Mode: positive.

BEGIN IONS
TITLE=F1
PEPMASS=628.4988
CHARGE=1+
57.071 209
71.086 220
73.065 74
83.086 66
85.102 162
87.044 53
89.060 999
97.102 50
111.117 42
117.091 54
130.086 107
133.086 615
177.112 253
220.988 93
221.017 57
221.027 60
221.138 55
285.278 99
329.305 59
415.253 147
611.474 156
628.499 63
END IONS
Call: The ion is C32H70NO10+. Estimated probability 0.99. Retention time: 689 s.
Peak assignments: 57.071 C4H9+; 71.086 C5H11+; 73.065 C4H9O+; 83.086 C6H11+; 85.102 C6H13+; 87.044 C4H7O2+; 89.060 C4H9O2+; 97.102 C7H13+; 111.117 C8H15+; 117.091 C6H13O2+; 133.086 C6H13O3+; 177.112 C8H17O4+; 221.138 C10H21O5+; 329.305 C20H41O3+; 415.253 C18H39O10+; 611.474 C32H67O10+ loss of NH3; 628.499 C32H70NO10+ precursor

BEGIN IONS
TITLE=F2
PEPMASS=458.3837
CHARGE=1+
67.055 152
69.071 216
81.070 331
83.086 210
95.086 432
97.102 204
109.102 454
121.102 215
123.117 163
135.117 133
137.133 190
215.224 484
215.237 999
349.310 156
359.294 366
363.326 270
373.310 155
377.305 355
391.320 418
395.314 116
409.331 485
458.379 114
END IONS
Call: Likely formula C26H48O5 ([M+NH4]+, ion C26H52NO5+). Estimated probability 0.93. Retention time: 699 s.
Peak assignments: 67.055 C5H7+; 69.071 C5H9+; 81.070 C6H9+; 83.086 C6H11+; 95.086 C7H11+; 97.102 C7H13+; 109.102 C8H13+; 121.102 C9H13+; 123.117 C9H15+; 135.117 C10H15+; 137.133 C10H17+; 215.237 C14H31O+; 349.310 C23H41O2+; 363.326 C24H43O2+ loss of C2H9NO3; 373.310 C25H41O2+ loss of CH11NO3; 377.305 C24H41O3+ loss of C2H11NO2; 409.331 C25H45O4+ loss of CH7NO

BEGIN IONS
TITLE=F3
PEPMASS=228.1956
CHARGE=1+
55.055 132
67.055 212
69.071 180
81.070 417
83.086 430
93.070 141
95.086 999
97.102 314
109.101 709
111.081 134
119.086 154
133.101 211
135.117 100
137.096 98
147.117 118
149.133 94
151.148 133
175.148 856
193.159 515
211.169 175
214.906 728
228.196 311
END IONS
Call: The ion is C13H26NO2+. Estimated probability 1.00. Retention time: 703 s.
Peak assignments: 55.055 C4H7+; 67.055 C5H7+; 69.071 C5H9+; 81.070 C6H9+; 83.086 C6H11+; 93.070 C7H9+; 95.086 C7H11+; 97.102 C7H13+; 109.101 C8H13+; 111.081 C7H11O+; 119.086 C9H11+; 133.101 C10H13+ loss of C3H13NO2; 135.117 C10H15+ loss of C3H11NO2; 147.117 C11H15+ loss of C2H11NO2; 149.133 C11H17+ loss of C2H9NO2; 151.148 C11H19+ loss of C2H7NO2; 175.148 C13H19+ loss of 2 H2O + NH3; 193.159 C13H21O+ loss of H2O + NH3; 211.169 C13H23O2+ loss of NH3; 228.196 C13H26NO2+ precursor

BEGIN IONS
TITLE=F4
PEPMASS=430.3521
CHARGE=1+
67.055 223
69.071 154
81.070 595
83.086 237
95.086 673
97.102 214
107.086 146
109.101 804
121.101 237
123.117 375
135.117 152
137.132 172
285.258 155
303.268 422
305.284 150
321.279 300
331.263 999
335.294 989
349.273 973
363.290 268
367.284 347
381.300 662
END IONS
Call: Likely formula C24H44O5 ([M+NH4]+, ion C24H48NO5+). Estimated probability 0.97. Retention time: 680 s.
Peak assignments: 67.055 C5H7+; 69.071 C5H9+; 81.070 C6H9+; 83.086 C6H11+; 95.086 C7H11+; 97.102 C7H13+; 107.086 C8H11+; 109.101 C8H13+; 121.101 C9H13+; 123.117 C9H15+; 135.117 C10H15+; 137.132 C10H17+; 285.258 C21H33+; 303.268 C21H35O+; 305.284 C21H37O+; 321.279 C21H37O2+; 331.263 C22H35O2+ loss of C2H13NO3; 335.294 C22H39O2+ loss of C2H9NO3; 363.290 C23H39O3+ loss of CH9NO2; 381.300 C23H41O4+ loss of CH7NO

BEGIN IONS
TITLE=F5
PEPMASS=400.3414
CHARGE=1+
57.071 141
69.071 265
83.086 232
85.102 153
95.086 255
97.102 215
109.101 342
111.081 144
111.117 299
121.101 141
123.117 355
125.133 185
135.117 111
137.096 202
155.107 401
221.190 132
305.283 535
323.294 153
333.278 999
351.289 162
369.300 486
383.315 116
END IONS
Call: Likely formula C23H42O4 ([M+NH4]+, ion C23H46NO4+). Estimated probability 0.96. Retention time: 670 s.
Peak assignments: 57.071 C4H9+; 69.071 C5H9+; 83.086 C6H11+; 85.102 C6H13+; 95.086 C7H11+; 97.102 C7H13+; 109.101 C8H13+; 111.081 C7H11O+; 111.117 C8H15+; 121.101 C9H13+; 123.117 C9H15+; 125.133 C9H17+; 135.117 C10H15+; 137.096 C9H13O+; 155.107 C9H15O2+; 333.278 C22H37O2+ loss of CH9NO2; 351.289 C22H39O3+ loss of CH7NO; 369.300 C22H41O4+ loss of CH5N

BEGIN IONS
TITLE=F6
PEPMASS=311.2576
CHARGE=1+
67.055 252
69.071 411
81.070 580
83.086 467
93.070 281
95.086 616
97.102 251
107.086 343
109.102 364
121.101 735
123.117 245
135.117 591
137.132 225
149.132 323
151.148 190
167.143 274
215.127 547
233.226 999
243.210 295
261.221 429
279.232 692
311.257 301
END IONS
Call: The ion is C19H35O3+. Estimated probability 1.00. Retention time: 671 s.
Peak assignments: 67.055 C5H7+; 69.071 C5H9+; 81.070 C6H9+; 83.086 C6H11+; 93.070 C7H9+; 95.086 C7H11+; 97.102 C7H13+; 107.086 C8H11+; 109.102 C8H13+; 121.101 C9H13+; 123.117 C9H15+; 135.117 C10H15+; 137.132 C10H17+; 149.132 C11H17+; 151.148 C11H19+; 167.143 C11H19O+; 233.226 C17H29+ loss of C2H6O3; 243.210 C18H27+ loss of CH8O3; 261.221 C18H29O+ loss of CH6O2; 279.232 C18H31O2+ loss of CH4O; 311.257 C19H35O3+ precursor

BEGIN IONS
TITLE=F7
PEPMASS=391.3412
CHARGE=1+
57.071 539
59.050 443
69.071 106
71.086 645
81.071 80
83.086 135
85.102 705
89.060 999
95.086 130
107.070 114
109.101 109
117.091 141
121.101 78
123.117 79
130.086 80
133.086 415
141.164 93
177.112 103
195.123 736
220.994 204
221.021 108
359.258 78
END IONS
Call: Likely formula C22H46O5 ([M+H]+, ion C22H47O5+). Estimated probability 0.93. Retention time: 684 s.
Peak assignments: 57.071 C4H9+; 59.050 C3H7O+; 69.071 C5H9+; 71.086 C5H11+; 81.071 C6H9+; 83.086 C6H11+; 85.102 C6H13+; 95.086 C7H11+; 107.070 C4H11O3+; 109.101 C8H13+; 117.091 C6H13O2+; 121.101 C9H13+; 123.117 C9H15+; 141.164 C10H21+; 195.123 C8H19O5+
Candidates for C22H46O5 [M+H]+, with the chance of each: 2-[2-[2-(2-tetradecoxyethoxy)ethoxy]ethoxy]ethanol, CCCCCCCCCCCCCCOCCOCCOCCOCCO (59%); not listed (41%)

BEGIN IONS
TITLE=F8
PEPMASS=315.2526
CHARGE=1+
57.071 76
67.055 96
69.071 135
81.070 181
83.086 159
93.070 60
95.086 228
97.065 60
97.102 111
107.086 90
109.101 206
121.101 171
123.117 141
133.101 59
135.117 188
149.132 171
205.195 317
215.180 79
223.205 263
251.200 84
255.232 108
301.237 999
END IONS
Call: Likely formula C18H34O4 ([M+H]+, ion C18H35O4+). Estimated probability 0.99. Retention time: 675 s.
Peak assignments: 57.071 C4H9+; 67.055 C5H7+; 69.071 C5H9+; 81.070 C6H9+; 83.086 C6H11+; 93.070 C7H9+; 95.086 C7H11+; 97.065 C6H9O+; 97.102 C7H13+; 107.086 C8H11+; 109.101 C8H13+; 121.101 C9H13+; 123.117 C9H15+; 133.101 C10H13+; 135.117 C10H15+; 149.132 C11H17+; 205.195 C15H25+; 215.180 C16H23+; 223.205 C15H27O+ loss of C3H8O3; 251.200 C16H27O2+ loss of C2H8O2; 255.232 C16H31O2+ loss of C2H4O2; 301.237 C17H33O4+ loss of CH2

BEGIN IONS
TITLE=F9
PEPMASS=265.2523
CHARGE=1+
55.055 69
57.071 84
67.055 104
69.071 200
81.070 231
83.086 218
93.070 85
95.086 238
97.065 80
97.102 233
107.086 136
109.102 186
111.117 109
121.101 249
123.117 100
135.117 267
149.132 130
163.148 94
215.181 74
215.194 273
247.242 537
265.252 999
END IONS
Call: The ion is C18H33O+. Estimated probability 1.00. Retention time: 678 s.
Peak assignments: 55.055 C4H7+; 57.071 C4H9+; 67.055 C5H7+; 69.071 C5H9+; 81.070 C6H9+; 83.086 C6H11+; 93.070 C7H9+; 95.086 C7H11+; 97.065 C6H9O+; 97.102 C7H13+; 107.086 C8H11+; 109.102 C8H13+; 111.117 C8H15+; 121.101 C9H13+; 123.117 C9H15+; 135.117 C10H15+; 149.132 C11H17+; 163.148 C12H19+; 247.242 C18H31+ loss of H2O; 265.252 C18H33O+ precursor

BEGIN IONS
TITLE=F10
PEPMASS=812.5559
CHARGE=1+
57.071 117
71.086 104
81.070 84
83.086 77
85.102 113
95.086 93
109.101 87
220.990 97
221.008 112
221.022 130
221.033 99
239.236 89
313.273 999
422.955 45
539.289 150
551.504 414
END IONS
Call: sulfoquinovosyldiacylglycerol; SQDG 16:0_16:0; C41H78O12S; [M+NH4]+. Retention time: 703 s.
Peak assignments: 57.071 C4H9+; 71.086 C5H11+; 81.070 C6H9+; 83.086 C6H11+; 85.102 C6H13+; 95.086 C7H11+; 109.101 C8H13+; 239.236 C16H31O+; 313.273 C19H37O3+; 539.289 C25H47O10S+; 551.504 C35H67O4+

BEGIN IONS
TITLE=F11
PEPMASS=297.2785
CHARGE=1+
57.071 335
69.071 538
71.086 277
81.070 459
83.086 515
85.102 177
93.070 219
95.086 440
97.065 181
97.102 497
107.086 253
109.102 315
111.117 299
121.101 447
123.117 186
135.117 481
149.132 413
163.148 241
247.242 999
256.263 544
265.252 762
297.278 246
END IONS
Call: The ion is C19H37O2+. Likely class: Fatty Acyls. Estimated probability 1.00. Retention time: 710 s.
Peak assignments: 57.071 C4H9+; 69.071 C5H9+; 71.086 C5H11+; 81.070 C6H9+; 83.086 C6H11+; 85.102 C6H13+; 93.070 C7H9+; 95.086 C7H11+; 97.065 C6H9O+; 97.102 C7H13+; 107.086 C8H11+; 109.102 C8H13+; 111.117 C8H15+; 121.101 C9H13+; 123.117 C9H15+; 135.117 C10H15+; 149.132 C11H17+; 163.148 C12H19+; 247.242 C18H31+ loss of CH6O2; 265.252 C18H33O+ loss of CH4O; 297.278 C19H37O2+ precursor

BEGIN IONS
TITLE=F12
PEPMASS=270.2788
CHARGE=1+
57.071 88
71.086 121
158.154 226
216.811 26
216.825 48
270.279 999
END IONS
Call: Likely formula C17H35NO ([M+H]+, ion C17H36NO+). Estimated probability 0.96. Retention time: 677 s.
Peak assignments: 57.071 C4H9+; 71.086 C5H11+; 158.154 C9H20NO+; 270.279 C17H36NO+ precursor
Candidates for C17H35NO [M+H]+, with the chance of each: N,N-bis(2-ethylhexyl)formamide, CCCCC(CC)CN(C=O)CC(CC)CCCC (28%); N,N-dioctylformamide, CCCCCCCCN(C=O)CCCCCCCC (6%); N-octylnonanamide, CCCCCCCCNC(=O)CCCCCCCC (4%); not listed (62%)

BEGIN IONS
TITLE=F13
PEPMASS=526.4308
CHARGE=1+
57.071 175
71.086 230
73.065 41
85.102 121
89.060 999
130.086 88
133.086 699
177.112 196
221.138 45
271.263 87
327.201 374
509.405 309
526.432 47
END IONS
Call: Likely formula C27H56O8 ([M+NH4]+, ion C27H60NO8+). Estimated probability 0.94. Retention time: 671 s.
Peak assignments: 57.071 C4H9+; 71.086 C5H11+; 73.065 C4H9O+; 85.102 C6H13+; 271.263 C17H35O2+; 327.201 C14H31O8+; 509.405 C27H57O8+ loss of NH3; 526.432 C27H60NO8+ precursor
Candidates for C27H56O8 [M+NH4]+, with the chance of each: CCCCCCCCCCCCCOCCOCCOCCOCCOCCOCCOCCO (19%); CCCCCCCCCCCC(C)OCCOCCOCCOCCOCCOCCOCCO (in silico) (10%); not listed (71%)

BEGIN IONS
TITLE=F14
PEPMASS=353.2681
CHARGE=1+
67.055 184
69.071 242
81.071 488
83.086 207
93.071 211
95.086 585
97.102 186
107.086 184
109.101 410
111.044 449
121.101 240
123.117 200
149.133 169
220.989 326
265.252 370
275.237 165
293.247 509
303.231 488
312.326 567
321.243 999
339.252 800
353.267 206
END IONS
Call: The ion is C21H37O4+. Estimated probability 1.00. Retention time: 674 s.
Peak assignments: 67.055 C5H7+; 69.071 C5H9+; 81.071 C6H9+; 83.086 C6H11+; 93.071 C7H9+; 95.086 C7H11+; 97.102 C7H13+; 107.086 C8H11+; 109.101 C8H13+; 111.044 C6H7O2+; 121.101 C9H13+; 123.117 C9H15+; 149.133 C11H17+; 265.252 C18H33O+ loss of C3H4O3; 275.237 C19H31O+ loss of C2H6O3; 321.243 C20H33O3+ loss of CH4O; 353.267 C21H37O4+ precursor

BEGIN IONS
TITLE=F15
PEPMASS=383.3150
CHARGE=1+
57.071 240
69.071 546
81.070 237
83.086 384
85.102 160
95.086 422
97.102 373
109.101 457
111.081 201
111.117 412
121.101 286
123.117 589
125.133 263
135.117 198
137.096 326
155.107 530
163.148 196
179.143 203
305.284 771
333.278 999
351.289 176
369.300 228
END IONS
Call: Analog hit: FA 18:1;O methyl ester | [M+H-H2O]+ | delta +88.0524 | +C4H8O2. 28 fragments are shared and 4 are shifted. That gives C23H43O4+. The link is tentative. Retention time: 670 s.
Peak assignments: 57.071 C4H9+; 69.071 C5H9+; 81.070 C6H9+; 83.086 C6H11+; 85.102 C6H13+; 95.086 C7H11+; 97.102 C7H13+; 109.101 C8H13+; 111.081 C7H11O+; 111.117 C8H15+; 121.101 C9H13+; 123.117 C9H15+; 125.133 C9H17+; 135.117 C10H15+; 137.096 C9H13O+; 155.107 C9H15O2+; 163.148 C12H19+; 179.143 C12H19O+; 333.278 C22H37O2+ loss of CH6O2; 351.289 C22H39O3+ loss of CH4O

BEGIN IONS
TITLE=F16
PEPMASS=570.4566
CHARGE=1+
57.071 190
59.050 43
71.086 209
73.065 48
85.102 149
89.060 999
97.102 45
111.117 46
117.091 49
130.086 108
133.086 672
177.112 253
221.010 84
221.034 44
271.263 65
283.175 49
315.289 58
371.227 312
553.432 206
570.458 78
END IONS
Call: The ion is C29H64NO9+. Likely class: Organooxygen compounds. Estimated probability 1.00. Retention time: 671 s.
Peak assignments: 57.071 C4H9+; 59.050 C3H7O+; 71.086 C5H11+; 73.065 C4H9O+; 85.102 C6H13+; 89.060 C4H9O2+; 97.102 C7H13+; 111.117 C8H15+; 117.091 C6H13O2+; 133.086 C6H13O3+; 177.112 C8H17O4+; 271.263 C17H35O2+; 283.175 C12H27O7+; 371.227 C16H35O9+; 553.432 C29H61O9+ loss of NH3; 570.458 C29H64NO9+ precursor

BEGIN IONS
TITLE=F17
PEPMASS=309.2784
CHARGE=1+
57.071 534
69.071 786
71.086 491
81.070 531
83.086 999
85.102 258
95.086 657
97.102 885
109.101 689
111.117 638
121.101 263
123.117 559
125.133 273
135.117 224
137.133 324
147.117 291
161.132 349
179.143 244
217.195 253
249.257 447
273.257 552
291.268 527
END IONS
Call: The ion is C20H37O2+. Estimated probability 1.00. Retention time: 665 s.
Peak assignments: 57.071 C4H9+; 69.071 C5H9+; 71.086 C5H11+; 81.070 C6H9+; 83.086 C6H11+; 85.102 C6H13+; 95.086 C7H11+; 97.102 C7H13+; 109.101 C8H13+; 111.117 C8H15+; 121.101 C9H13+; 123.117 C9H15+; 125.133 C9H17+; 135.117 C10H15+; 137.133 C10H17+; 147.117 C11H15+; 161.132 C12H17+; 179.143 C12H19O+; 249.257 C18H33+ loss of C2H4O2; 273.257 C20H33+ loss of 2 H2O

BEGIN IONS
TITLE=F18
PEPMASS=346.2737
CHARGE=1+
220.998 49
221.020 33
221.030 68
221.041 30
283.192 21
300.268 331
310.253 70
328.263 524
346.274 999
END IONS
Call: The ion is C22H36NO2+. Estimated probability 1.00. Retention time: 707 s.
Peak assignments: 300.268 C21H34N+ loss of CH2O2; 310.253 C22H32N+ loss of 2 H2O; 328.263 C22H34NO+ loss of H2O; 346.274 C22H36NO2+ precursor

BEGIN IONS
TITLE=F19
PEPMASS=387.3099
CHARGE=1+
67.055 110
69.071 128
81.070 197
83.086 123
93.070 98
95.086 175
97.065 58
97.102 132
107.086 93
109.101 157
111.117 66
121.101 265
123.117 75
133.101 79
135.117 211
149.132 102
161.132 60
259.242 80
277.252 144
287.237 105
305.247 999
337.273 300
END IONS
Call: Likely formula C22H42O5 ([M+H]+, ion C22H43O5+). Likely class: Fatty Acyls. Estimated probability 0.99. Retention time: 680 s.
Peak assignments: 67.055 C5H7+; 69.071 C5H9+; 81.070 C6H9+; 83.086 C6H11+; 93.070 C7H9+; 95.086 C7H11+; 97.065 C6H9O+; 97.102 C7H13+; 107.086 C8H11+; 109.101 C8H13+; 111.117 C8H15+; 121.101 C9H13+; 123.117 C9H15+; 133.101 C10H13+; 135.117 C10H15+; 149.132 C11H17+; 161.132 C12H17+; 259.242 C19H31+; 277.252 C19H33O+; 287.237 C20H31O+; 305.247 C20H33O2+ loss of C2H10O3

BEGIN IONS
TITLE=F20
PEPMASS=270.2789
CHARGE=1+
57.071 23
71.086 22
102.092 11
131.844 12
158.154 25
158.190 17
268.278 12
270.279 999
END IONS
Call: Likely formula C17H35NO ([M+H]+, ion C17H36NO+). Estimated probability 0.92. Retention time: 698 s.
Peak assignments: 57.071 C4H9+; 71.086 C5H11+; 102.092 C5H12NO+; 158.154 C9H20NO+; 158.190 C10H24N+; 270.279 C17H36NO+ precursor
Candidates for C17H35NO [M+H]+, with the chance of each: N,N-bis(2-ethylhexyl)formamide, CCCCC(CC)CN(C=O)CC(CC)CCCC (28%); N,N-dioctylformamide, CCCCCCCCN(C=O)CCCCCCCC (6%); N-octylnonanamide, CCCCCCCCNC(=O)CCCCCCCC (4%); not listed (62%)

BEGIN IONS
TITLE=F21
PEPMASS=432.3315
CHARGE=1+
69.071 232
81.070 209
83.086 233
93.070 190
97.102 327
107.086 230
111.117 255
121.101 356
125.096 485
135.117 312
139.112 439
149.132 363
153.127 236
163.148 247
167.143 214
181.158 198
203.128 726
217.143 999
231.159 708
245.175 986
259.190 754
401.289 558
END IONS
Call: The ion is C23H46NO6+. Estimated probability 0.97. Retention time: 671 s.
Peak assignments: 69.071 C5H9+; 81.070 C6H9+; 83.086 C6H11+; 93.070 C7H9+; 97.102 C7H13+; 107.086 C8H11+; 111.117 C8H15+; 121.101 C9H13+; 125.096 C8H13O+; 135.117 C10H15+; 139.112 C9H15O+; 149.132 C11H17+; 153.127 C10H17O+; 163.148 C12H19+; 167.143 C11H19O+; 181.158 C12H21O+; 203.128 C10H19O4+; 217.143 C11H21O4+; 231.159 C12H23O4+; 245.175 C13H25O4+; 259.190 C14H27O4+; 401.289 C22H41O6+ loss of CH5N

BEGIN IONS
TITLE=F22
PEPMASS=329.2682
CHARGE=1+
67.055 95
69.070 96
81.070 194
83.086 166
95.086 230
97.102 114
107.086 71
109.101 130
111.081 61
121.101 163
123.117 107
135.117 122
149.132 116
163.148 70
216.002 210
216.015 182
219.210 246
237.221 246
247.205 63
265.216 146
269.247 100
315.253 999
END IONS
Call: Likely formula C19H36O4 ([M+H]+, ion C19H37O4+). Estimated probability 0.99. Retention time: 689 s.
Peak assignments: 67.055 C5H7+; 69.070 C5H9+; 81.070 C6H9+; 83.086 C6H11+; 95.086 C7H11+; 97.102 C7H13+; 107.086 C8H11+; 109.101 C8H13+; 111.081 C7H11O+; 121.101 C9H13+; 123.117 C9H15+; 135.117 C10H15+; 149.132 C11H17+; 163.148 C12H19+; 219.210 C16H27+; 237.221 C16H29O+ loss of C3H8O3; 247.205 C17H27O+ loss of C2H10O3; 265.216 C17H29O2+ loss of C2H8O2; 269.247 C17H33O2+ loss of C2H4O2; 315.253 C18H35O4+ loss of CH2

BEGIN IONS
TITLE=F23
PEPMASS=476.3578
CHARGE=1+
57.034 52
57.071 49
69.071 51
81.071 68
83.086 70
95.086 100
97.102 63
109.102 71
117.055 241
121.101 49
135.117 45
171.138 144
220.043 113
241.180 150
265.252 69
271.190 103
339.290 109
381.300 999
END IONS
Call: Likely formula C25H46O7 ([M+NH4]+, ion C25H50NO7+). Estimated probability 0.95. Retention time: 672 s.
Peak assignments: 57.034 C3H5O+; 57.071 C4H9+; 69.071 C5H9+; 81.071 C6H9+; 83.086 C6H11+; 95.086 C7H11+; 97.102 C7H13+; 109.102 C8H13+; 117.055 C5H9O3+; 121.101 C9H13+; 135.117 C10H15+; 171.138 C10H19O2+; 241.180 C14H25O3+; 265.252 C18H33O+; 271.190 C15H27O4+; 339.290 C21H39O3+; 381.300 C23H41O4+ loss of C2H9NO3
Candidates for C25H46O7 [M+NH4]+, with the chance of each: CCCCCCCCCCCCCCCC(CC(=O)OC(CO)COC(C)=O)OC(C)=O (9%); not listed (91%)

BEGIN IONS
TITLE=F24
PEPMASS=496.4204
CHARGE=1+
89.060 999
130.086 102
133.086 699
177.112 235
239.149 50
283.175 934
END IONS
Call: Likely formula C26H54O7 ([M+NH4]+, ion C26H58NO7+). Likely class: Organooxygen compounds. Estimated probability 0.92. Retention time: 681 s.
Peak assignments: 239.149 C10H23O6+; 283.175 C12H27O7+
Candidates for C26H54O7 [M+NH4]+, with the chance of each: 3,6,9,12,15,18-Hexaoxadotriacontan-1-ol, CCCCCCCCCCCCCCOCCOCCOCCOCCOCCOCCO (30%); CCCCCCCCCCCCC(C)OCCOCCOCCOCCOCCOCCO (in silico) (7%); not listed (63%)

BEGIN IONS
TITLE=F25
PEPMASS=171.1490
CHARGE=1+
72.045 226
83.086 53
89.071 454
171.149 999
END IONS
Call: Likely formula C9H18N2O ([M+H]+, ion C9H19N2O+). Estimated probability 0.90. Retention time: 713 s.
Peak assignments: 72.045 C3H6NO+ loss of C6H13N; 83.086 C6H11+ loss of C3H8N2O; 89.071 C3H9N2O+ loss of C6H10; 171.149 C9H19N2O+ precursor
Candidates for C9H18N2O [M+H]+, with the chance of each: 3-Cyclohexyl-1,1-dimethylurea, CN(C)C(=O)NC1CCCCC1 (28%); not listed (72%)

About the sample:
Source given for the study: environmental samples
Study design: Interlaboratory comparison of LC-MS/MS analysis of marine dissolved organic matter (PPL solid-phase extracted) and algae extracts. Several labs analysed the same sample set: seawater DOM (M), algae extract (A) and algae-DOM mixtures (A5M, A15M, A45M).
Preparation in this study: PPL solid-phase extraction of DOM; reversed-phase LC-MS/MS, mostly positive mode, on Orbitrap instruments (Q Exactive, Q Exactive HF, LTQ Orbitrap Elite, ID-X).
Sample: material: algae extract 5% in marine DOM; method: laboratory 8; extract: PPL solid-phase extraction
Data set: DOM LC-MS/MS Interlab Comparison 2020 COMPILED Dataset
